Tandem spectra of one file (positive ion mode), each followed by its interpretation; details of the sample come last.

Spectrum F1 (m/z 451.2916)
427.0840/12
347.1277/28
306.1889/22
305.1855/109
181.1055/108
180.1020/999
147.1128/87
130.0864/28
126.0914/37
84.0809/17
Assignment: No annotation. Observed at 2.5 min.

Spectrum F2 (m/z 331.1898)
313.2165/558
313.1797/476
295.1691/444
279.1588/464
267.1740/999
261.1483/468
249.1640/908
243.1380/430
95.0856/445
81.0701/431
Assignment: The ion is C20H27O4+. Observed at 2.9 min.
Peak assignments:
- m/z 81.0701 C6H9+
- m/z 95.0856 C7H11+
- m/z 243.1380 C16H19O2+
- m/z 249.1640 C19H21+
- m/z 261.1483 C16H21O3+
- m/z 267.1740 C19H23O+
- m/z 279.1588 C16H23O4+
- m/z 295.1691 C20H23O2+
- m/z 313.1797 C20H25O3+

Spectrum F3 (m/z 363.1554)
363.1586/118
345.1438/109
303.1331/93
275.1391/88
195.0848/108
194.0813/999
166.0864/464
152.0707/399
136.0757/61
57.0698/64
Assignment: Likely formula C18H22N2O6 ([M+H]+, ion C18H23N2O6+). Observed at 2.4 min.
Peak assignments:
- m/z 57.0698 C4H9+
- m/z 136.0757 C8H10NO+
- m/z 152.0707 C8H10NO2+
- m/z 166.0864 C9H12NO2+
- m/z 194.0813 C10H12NO3+
- m/z 275.1391 C15H19N2O3+
- m/z 303.1331 C16H19N2O4+
- m/z 345.1438 C18H21N2O5+
- m/z 363.1586 precursor

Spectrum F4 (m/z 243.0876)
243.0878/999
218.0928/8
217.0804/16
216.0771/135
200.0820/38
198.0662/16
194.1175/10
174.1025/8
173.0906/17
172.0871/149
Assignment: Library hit: lumichrome; C12H10N4O2; [M+H]+; Cc1cc2nc3[nH]c(=O)[nH]c(=O)c3nc2cc1C. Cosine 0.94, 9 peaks. Observed at 2.7 min.
Peak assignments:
- m/z 172.0871 C10H10N3+
- m/z 198.0662 C11H8N3O+
- m/z 200.0820 C11H10N3O+
- m/z 216.0771 C11H10N3O2+
- m/z 243.0878 precursor

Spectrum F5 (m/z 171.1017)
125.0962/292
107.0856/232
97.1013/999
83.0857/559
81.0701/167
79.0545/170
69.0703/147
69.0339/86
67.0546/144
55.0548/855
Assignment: The ion is C9H15O3+. Observed at 2.7 min.
Peak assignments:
- m/z 55.0548 C4H7+
- m/z 67.0546 C5H7+
- m/z 69.0339 C4H5O+
- m/z 69.0703 C5H9+
- m/z 79.0545 C6H7+
- m/z 81.0701 C6H9+
- m/z 83.0857 C6H11+
- m/z 97.1013 C7H13+
- m/z 107.0856 C8H11+
- m/z 125.0962 C8H13O+

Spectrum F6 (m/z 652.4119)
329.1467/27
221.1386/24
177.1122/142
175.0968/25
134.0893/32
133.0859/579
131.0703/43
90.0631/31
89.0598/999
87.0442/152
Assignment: C28H58O15, [M+NH4]+: HO-PEG14-OH or an isomer (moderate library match). OCCOCCOCCOCCOCCOCCOCCOCCOCCOCCOCCOCCOCCOCCO. Observed at 2.6 min.
Peak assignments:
- m/z 87.0442 C4H7O2+
- m/z 89.0598 C4H9O2+
- m/z 131.0703 C6H11O3+
- m/z 133.0859 C6H13O3+
- m/z 175.0968 C8H15O4+
- m/z 177.1122 C8H17O4+
- m/z 221.1386 C10H21O5+

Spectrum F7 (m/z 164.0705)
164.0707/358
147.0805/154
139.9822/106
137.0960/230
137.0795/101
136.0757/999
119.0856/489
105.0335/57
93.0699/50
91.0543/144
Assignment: The ion is C9H10NO2+. Observed at 2.9 min.
Peak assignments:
- m/z 91.0543 C7H7+
- m/z 93.0699 C7H9+
- m/z 105.0335 C7H5O+
- m/z 136.0757 C8H10NO+
- m/z 164.0707 precursor
Possible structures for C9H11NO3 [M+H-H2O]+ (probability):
- 0.15 Tyrosine, NC(Cc1ccc(O)cc1)C(=O)O
- 0.85 something else

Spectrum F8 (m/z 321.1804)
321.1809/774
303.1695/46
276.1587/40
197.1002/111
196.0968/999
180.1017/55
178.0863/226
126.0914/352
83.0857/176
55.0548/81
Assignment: Tentative composition C17H25N2O4+. Observed at 2.6 min.
Peak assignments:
- m/z 55.0548 C4H7+
- m/z 83.0857 C6H11+
- m/z 126.0914 C7H12NO+
- m/z 178.0863 C10H12NO2+
- m/z 180.1017 C10H14NO2+
- m/z 196.0968 C10H14NO3+
- m/z 303.1695 C17H23N2O3+
- m/z 321.1809 precursor

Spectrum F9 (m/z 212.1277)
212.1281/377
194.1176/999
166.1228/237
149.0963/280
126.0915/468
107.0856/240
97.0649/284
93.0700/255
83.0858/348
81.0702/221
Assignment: The ion is C11H18NO3+. Observed at 2.5 min.
Peak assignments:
- m/z 81.0702 C6H9+
- m/z 83.0858 C6H11+
- m/z 93.0700 C7H9+
- m/z 97.0649 C6H9O+
- m/z 107.0856 C8H11+
- m/z 126.0915 C7H12NO+
- m/z 149.0963 C10H13O+
- m/z 166.1228 C10H16NO+
- m/z 194.1176 C11H16NO2+
- m/z 212.1281 precursor

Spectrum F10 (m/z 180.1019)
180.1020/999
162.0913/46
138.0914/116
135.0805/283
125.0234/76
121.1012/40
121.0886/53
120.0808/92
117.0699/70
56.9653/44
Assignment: The ion is C10H14NO2+. Possibly formed in the source. Observed at 2.5 min.
Peak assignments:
- m/z 117.0699 C9H9+
- m/z 120.0808 C8H10N+
- m/z 121.0886 C8H11N+•
- m/z 121.1012 C9H13+
- m/z 135.0805 C9H11O+
- m/z 138.0914 C8H12NO+
- m/z 162.0913 C10H12NO+
- m/z 180.1020 precursor

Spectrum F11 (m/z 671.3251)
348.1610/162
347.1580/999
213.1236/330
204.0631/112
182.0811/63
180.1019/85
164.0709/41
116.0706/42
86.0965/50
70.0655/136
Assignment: Unknown. Observed at 2.6 min.

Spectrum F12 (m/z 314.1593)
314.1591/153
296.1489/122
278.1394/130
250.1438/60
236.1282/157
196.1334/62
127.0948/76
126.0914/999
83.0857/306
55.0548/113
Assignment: The ion is C15H24NO6+. Observed at 2.8 min.
Peak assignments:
- m/z 55.0548 C4H7+
- m/z 83.0857 C6H11+
- m/z 126.0914 C7H12NO+
- m/z 196.1334 C11H18NO2+
- m/z 236.1282 C13H18NO3+
- m/z 250.1438 C14H20NO3+
- m/z 278.1394 C15H20NO4+
- m/z 296.1489 C15H22NO5+
- m/z 314.1591 precursor

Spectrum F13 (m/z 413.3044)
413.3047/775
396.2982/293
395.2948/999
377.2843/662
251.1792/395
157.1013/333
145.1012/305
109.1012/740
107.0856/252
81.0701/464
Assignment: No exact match. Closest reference: 5beta-Bufol, CC(CCCC(C)(O)CO)C1CCC2C3C(O)CC4CC(O)CCC4(C)C3CC(O)C12C ([M+H-2H2O]+ 417.3363), shifted by -4.0313 (-H4). That gives C27H41O3+. Treat the relationship as a lead only. Observed at 2.8 min.
Peak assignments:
- m/z 107.0856 C8H11+
- m/z 109.1012 C8H13+
- m/z 145.1012 C11H13+
- m/z 157.1013 C12H13+
- m/z 251.1792 C19H23+
- m/z 377.2843 C27H37O+
- m/z 395.2948 C27H39O2+
- m/z 413.3047 precursor

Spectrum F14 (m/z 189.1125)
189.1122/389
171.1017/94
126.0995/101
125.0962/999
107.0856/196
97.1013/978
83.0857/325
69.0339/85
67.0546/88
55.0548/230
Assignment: Level 2: Azelaic acid | C9H16O4 | [M+H]+ | O=C(O)CCCCCCCC(=O)O. Observed at 2.8 min.
Peak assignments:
- m/z 55.0548 C4H7+
- m/z 67.0546 C5H7+
- m/z 69.0339 C4H5O+
- m/z 83.0857 C6H11+
- m/z 97.1013 C7H13+
- m/z 107.0856 C8H11+
- m/z 125.0962 C8H13O+
- m/z 171.1017 C9H15O3+
- m/z 189.1122 precursor

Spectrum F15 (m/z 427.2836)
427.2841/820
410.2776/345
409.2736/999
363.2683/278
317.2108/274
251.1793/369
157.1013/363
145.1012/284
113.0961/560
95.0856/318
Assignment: The ion is C27H39O4+. Observed at 2.9 min.
Peak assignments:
- m/z 95.0856 C7H11+
- m/z 113.0961 C7H13O+
- m/z 145.1012 C11H13+
- m/z 157.1013 C12H13+
- m/z 251.1793 C19H23+
- m/z 317.2108 C20H29O3+
- m/z 363.2683 C26H35O+
- m/z 409.2736 C27H37O3+
- m/z 427.2841 precursor

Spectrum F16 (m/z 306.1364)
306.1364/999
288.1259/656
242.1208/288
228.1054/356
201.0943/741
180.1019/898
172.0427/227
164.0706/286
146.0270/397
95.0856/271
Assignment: Likely formula C13H23NO5S ([M+H]+, ion C13H24NO5S+). Observed at 2.7 min.
Peak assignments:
- m/z 95.0856 C7H11+
- m/z 146.0270 C5H8NO2S+
- m/z 164.0706 C9H10NO2+
- m/z 172.0427 C7H10NO2S+
- m/z 180.1019 C10H14NO2+
- m/z 201.0943 C10H17O2S+
- m/z 228.1054 C11H18NO2S+
- m/z 242.1208 C12H20NO2S+
- m/z 288.1259 C13H22NO4S+
- m/z 306.1364 precursor

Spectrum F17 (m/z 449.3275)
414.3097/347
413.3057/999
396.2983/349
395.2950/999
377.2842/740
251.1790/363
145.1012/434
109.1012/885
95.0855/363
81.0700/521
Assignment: The ion is C27H45O5+. Class: Steroids and steroid derivatives. Observed at 2.9 min.
Peak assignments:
- m/z 81.0700 C6H9+
- m/z 95.0855 C7H11+
- m/z 109.1012 C8H13+
- m/z 145.1012 C11H13+
- m/z 377.2842 C27H37O+
- m/z 395.2950 C27H39O2+
- m/z 413.3057 C27H41O3+

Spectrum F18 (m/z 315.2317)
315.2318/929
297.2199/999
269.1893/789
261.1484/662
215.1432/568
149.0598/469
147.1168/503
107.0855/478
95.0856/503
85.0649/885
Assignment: The ion is C21H31O2+. Class: Steroids and steroid derivatives. Observed at 3.0 min.
Peak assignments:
- m/z 85.0649 C5H9O+
- m/z 95.0856 C7H11+
- m/z 107.0855 C8H11+
- m/z 147.1168 C11H15+
- m/z 149.0598 C9H9O2+
- m/z 215.1432 C15H19O+
- m/z 269.1893 C19H25O+
- m/z 297.2199 C21H29O+
- m/z 315.2318 precursor
Possible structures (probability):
- 0.09 7-Dehydropregnenolone, CC(=O)C1CCC2C3=CC=C4CC(O)CCC4(C)C3CCC12C as [M+H]+
- 0.09 Alfaxalone, CC(=O)C1CCC2C3CCC4CC(O)CCC4(C)C3C(=O)CC12C as [M+H-H2O]+
- 0.82 something else

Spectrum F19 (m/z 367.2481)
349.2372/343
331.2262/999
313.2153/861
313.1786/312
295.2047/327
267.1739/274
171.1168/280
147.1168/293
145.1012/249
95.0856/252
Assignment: Likely formula C21H34O5 ([M+H]+, ion C21H35O5+). Observed at 2.9 min.
Peak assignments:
- m/z 95.0856 C7H11+
- m/z 145.1012 C11H13+
- m/z 147.1168 C11H15+
- m/z 171.1168 C13H15+
- m/z 267.1739 C19H23O+
- m/z 295.2047 C21H27O+
- m/z 313.2153 C21H29O2+
- m/z 331.2262 C21H31O3+
- m/z 349.2372 C21H33O4+
Possible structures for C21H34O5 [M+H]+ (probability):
- 0.36 Cortolone, CC12CCC(O)CC1CCC1C2C(=O)CC2(C)C1CCC2(O)C(O)CO
- 0.03 CC12CC(=O)C3C(CCC4C(O)C(O)CCC43C)C1CCC2C(O)CO (in silico)
- 0.61 something else

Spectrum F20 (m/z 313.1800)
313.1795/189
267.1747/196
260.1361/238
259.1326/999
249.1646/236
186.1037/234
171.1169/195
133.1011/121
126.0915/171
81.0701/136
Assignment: The ion is C20H25O3+. Observed at 3.0 min.
Peak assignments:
- m/z 81.0701 C6H9+
- m/z 133.1011 C10H13+
- m/z 171.1169 C13H15+
- m/z 186.1037 C13H14O+•
- m/z 249.1646 C19H21+
- m/z 259.1326 C16H19O3+
- m/z 267.1747 C19H23O+
- m/z 313.1795 precursor

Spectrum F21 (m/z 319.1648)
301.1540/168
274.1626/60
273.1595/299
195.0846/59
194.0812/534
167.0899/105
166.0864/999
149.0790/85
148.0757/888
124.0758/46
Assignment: Likely formula C17H22N2O4 ([M+H]+, ion C17H23N2O4+). Observed at 3.0 min.
Peak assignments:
- m/z 124.0758 C7H10NO+
- m/z 148.0757 C9H10NO+
- m/z 166.0864 C9H12NO2+
- m/z 194.0812 C10H12NO3+
- m/z 273.1595 C16H21N2O2+
- m/z 301.1540 C17H21N2O3+

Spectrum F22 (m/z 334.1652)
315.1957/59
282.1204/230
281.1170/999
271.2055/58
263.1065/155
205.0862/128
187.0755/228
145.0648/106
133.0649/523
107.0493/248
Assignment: Likely formula C18H20O5 ([M+NH4]+, ion C18H24NO5+). Observed at 2.7 min.
Peak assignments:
- m/z 107.0493 C7H7O+
- m/z 133.0649 C9H9O+
- m/z 145.0648 C10H9O+
- m/z 187.0755 C12H11O2+
- m/z 205.0862 C12H13O3+
- m/z 263.1065 C18H15O2+
- m/z 281.1170 C18H17O3+

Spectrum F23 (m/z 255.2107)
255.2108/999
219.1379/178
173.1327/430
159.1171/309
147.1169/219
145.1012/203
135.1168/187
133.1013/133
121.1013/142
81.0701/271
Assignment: The ion is C19H27+. Class: Steroids and steroid derivatives. Observed at 2.4 min.
Peak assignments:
- m/z 81.0701 C6H9+
- m/z 121.1013 C9H13+
- m/z 133.1013 C10H13+
- m/z 135.1168 C10H15+
- m/z 145.1012 C11H13+
- m/z 147.1169 C11H15+
- m/z 159.1171 C12H15+
- m/z 173.1327 C13H17+
- m/z 255.2108 precursor

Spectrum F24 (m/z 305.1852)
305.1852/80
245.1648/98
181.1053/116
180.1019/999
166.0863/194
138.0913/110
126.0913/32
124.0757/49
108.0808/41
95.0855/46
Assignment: The ion is C17H25N2O3+. Observed at 2.8 min.
Peak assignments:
- m/z 95.0855 C7H11+
- m/z 108.0808 C7H10N+
- m/z 124.0757 C7H10NO+
- m/z 138.0913 C8H12NO+
- m/z 166.0863 C9H12NO2+
- m/z 180.1019 C10H14NO2+
- m/z 245.1648 C15H21N2O+
- m/z 305.1852 precursor

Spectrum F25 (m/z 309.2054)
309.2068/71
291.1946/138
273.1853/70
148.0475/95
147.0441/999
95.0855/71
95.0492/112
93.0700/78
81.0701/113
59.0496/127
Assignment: The ion is C18H29O4+. Observed at 2.9 min.
Peak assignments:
- m/z 59.0496 C3H7O+
- m/z 81.0701 C6H9+
- m/z 93.0700 C7H9+
- m/z 95.0492 C6H7O+
- m/z 95.0855 C7H11+
- m/z 147.0441 C9H7O2+
- m/z 273.1853 C18H25O2+
- m/z 291.1946 C18H27O3+
- m/z 309.2068 precursor

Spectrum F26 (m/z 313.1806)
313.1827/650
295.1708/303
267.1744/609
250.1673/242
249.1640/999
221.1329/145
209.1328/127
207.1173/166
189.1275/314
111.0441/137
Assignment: Not annotated. Observed at 2.5 min.

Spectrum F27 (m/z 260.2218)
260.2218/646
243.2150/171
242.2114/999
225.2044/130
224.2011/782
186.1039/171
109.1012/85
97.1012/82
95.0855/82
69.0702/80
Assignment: Likely formula C14H29NO3 ([M+H]+, ion C14H30NO3+). Class: Fatty Acyls. Observed at 3.0 min.
Peak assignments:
- m/z 69.0702 C5H9+
- m/z 95.0855 C7H11+
- m/z 97.1012 C7H13+
- m/z 109.1012 C8H13+
- m/z 224.2011 C14H26NO+
- m/z 242.2114 C14H28NO2+
- m/z 260.2218 precursor

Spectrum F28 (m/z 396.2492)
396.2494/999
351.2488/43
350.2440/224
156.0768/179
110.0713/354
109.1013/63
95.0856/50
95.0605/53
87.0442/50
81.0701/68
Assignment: Likely formula C20H33N3O5 ([M+H]+, ion C20H34N3O5+). Observed at 2.9 min.
Peak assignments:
- m/z 81.0701 C6H9+
- m/z 87.0442 C4H7O2+
- m/z 95.0605 C5H7N2+
- m/z 95.0856 C7H11+
- m/z 109.1013 C8H13+
- m/z 110.0713 C5H8N3+
- m/z 156.0768 C6H10N3O2+
- m/z 350.2440 C19H32N3O3+
- m/z 396.2494 precursor
Possible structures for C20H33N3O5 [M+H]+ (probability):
- 0.15 O=C(O)CCCCCCCCCCCCC(=O)NC(Cc1cnc[nH]1)C(=O)O (in silico)
- 0.03 CCCCCCCCCCOC(=O)CCC(=O)NC(Cc1cnc[nH]1)C(=O)O (in silico)
- 0.82 something else

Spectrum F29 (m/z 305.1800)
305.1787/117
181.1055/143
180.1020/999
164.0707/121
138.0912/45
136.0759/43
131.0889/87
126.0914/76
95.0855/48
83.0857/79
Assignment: No confident match or formula. Observed at 2.4 min.

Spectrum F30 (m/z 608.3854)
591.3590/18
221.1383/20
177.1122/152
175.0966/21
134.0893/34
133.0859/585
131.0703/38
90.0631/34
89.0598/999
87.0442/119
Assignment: [M+NH4]+ of C26H54O14. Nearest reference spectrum HO-PEG13-OH, OCCOCCOCCOCCOCCOCCOCCOCCOCCOCCOCCOCCOCCO; the fit is partial, so an isomer is as likely. Observed at 2.5 min.
Peak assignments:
- m/z 87.0442 C4H7O2+
- m/z 89.0598 C4H9O2+
- m/z 133.0859 C6H13O3+
- m/z 177.1122 C8H17O4+
- m/z 221.1383 C10H21O5+

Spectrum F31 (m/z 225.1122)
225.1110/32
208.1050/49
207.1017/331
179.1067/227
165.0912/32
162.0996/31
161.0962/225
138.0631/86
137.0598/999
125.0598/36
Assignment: Likely formula C12H16O4 ([M+H]+, ion C12H17O4+). Observed at 2.8 min.
Peak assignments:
- m/z 137.0598 C8H9O2+
- m/z 161.0962 C11H13O+
- m/z 179.1067 C11H15O2+
- m/z 207.1017 C12H15O3+
- m/z 225.1110 precursor

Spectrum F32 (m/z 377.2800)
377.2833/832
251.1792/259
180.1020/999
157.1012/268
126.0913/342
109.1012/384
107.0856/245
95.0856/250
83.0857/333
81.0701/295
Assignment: Unassigned. Observed at 2.9 min.

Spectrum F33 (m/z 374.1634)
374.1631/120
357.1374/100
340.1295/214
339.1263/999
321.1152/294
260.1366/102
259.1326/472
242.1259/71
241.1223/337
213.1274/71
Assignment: Likely formula C17H24O6S ([M+NH4]+, ion C17H28NO6S+). Observed at 2.9 min.
Peak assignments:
- m/z 213.1274 C15H17O+
- m/z 241.1223 C16H17O2+
- m/z 259.1326 C16H19O3+
- m/z 321.1152 C17H21O4S+
- m/z 339.1263 C17H23O5S+
- m/z 357.1374 C17H25O6S+
- m/z 374.1631 precursor

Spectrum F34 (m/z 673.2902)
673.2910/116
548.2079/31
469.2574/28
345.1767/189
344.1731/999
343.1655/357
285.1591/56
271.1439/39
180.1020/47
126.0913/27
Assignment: No confident match or formula. Observed at 2.8 min.

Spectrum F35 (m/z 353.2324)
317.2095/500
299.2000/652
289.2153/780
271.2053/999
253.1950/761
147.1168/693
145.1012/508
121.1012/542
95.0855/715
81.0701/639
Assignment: Likely formula C20H32O5 ([M+H]+, ion C20H33O5+). Observed at 3.0 min.
Peak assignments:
- m/z 81.0701 C6H9+
- m/z 95.0855 C7H11+
- m/z 121.1012 C9H13+
- m/z 145.1012 C11H13+
- m/z 147.1168 C11H15+
- m/z 253.1950 C19H25+
- m/z 271.2053 C19H27O+
- m/z 289.2153 C19H29O2+
- m/z 299.2000 C20H27O2+
- m/z 317.2095 C20H29O3+

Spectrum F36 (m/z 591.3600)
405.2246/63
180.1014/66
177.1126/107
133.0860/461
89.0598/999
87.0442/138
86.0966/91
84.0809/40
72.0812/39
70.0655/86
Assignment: Best structure, with high confidence: HO-PEG13-OH, OCCOCCOCCOCCOCCOCCOCCOCCOCCOCCOCCOCCOCCO (C26H54O14, [M+H]+). Observed at 2.5 min.
Peak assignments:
- m/z 87.0442 C4H7O2+
- m/z 89.0598 C4H9O2+
- m/z 133.0860 C6H13O3+
- m/z 177.1126 C8H17O4+
Possible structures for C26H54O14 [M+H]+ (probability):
- 0.94 HO-PEG13-OH, OCCOCCOCCOCCOCCOCCOCCOCCOCCOCCOCCOCCOCCO
- 0.06 something else

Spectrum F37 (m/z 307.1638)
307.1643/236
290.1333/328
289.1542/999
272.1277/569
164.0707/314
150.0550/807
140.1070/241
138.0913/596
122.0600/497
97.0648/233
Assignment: The ion is C16H23N2O4+. Observed at 3.0 min.
Peak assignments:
- m/z 97.0648 C6H9O+
- m/z 122.0600 C7H8NO+
- m/z 138.0913 C8H12NO+
- m/z 140.1070 C8H14NO+
- m/z 150.0550 C8H8NO2+
- m/z 164.0707 C9H10NO2+
- m/z 272.1277 C16H18NO3+
- m/z 289.1542 C16H21N2O3+
- m/z 307.1643 precursor

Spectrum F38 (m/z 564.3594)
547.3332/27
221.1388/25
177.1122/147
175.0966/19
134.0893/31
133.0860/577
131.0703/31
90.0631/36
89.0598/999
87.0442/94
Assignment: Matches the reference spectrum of dodecaethylene glycol. Formula C24H50O13, ion [M+NH4]+, structure OCCOCCOCCOCCOCCOCCOCCOCCOCCOCCOCCOCCO. Observed at 2.4 min.
Peak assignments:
- m/z 87.0442 C4H7O2+
- m/z 89.0598 C4H9O2+
- m/z 131.0703 C6H11O3+
- m/z 133.0860 C6H13O3+
- m/z 175.0966 C8H15O4+
- m/z 177.1122 C8H17O4+
- m/z 221.1388 C10H21O5+
- m/z 547.3332 C24H51O13+

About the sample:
Organism or sample type: Rattus norvegicus
Acquired on: Q Exactive
Material: feces
Title: ONR RatStudy
Accession: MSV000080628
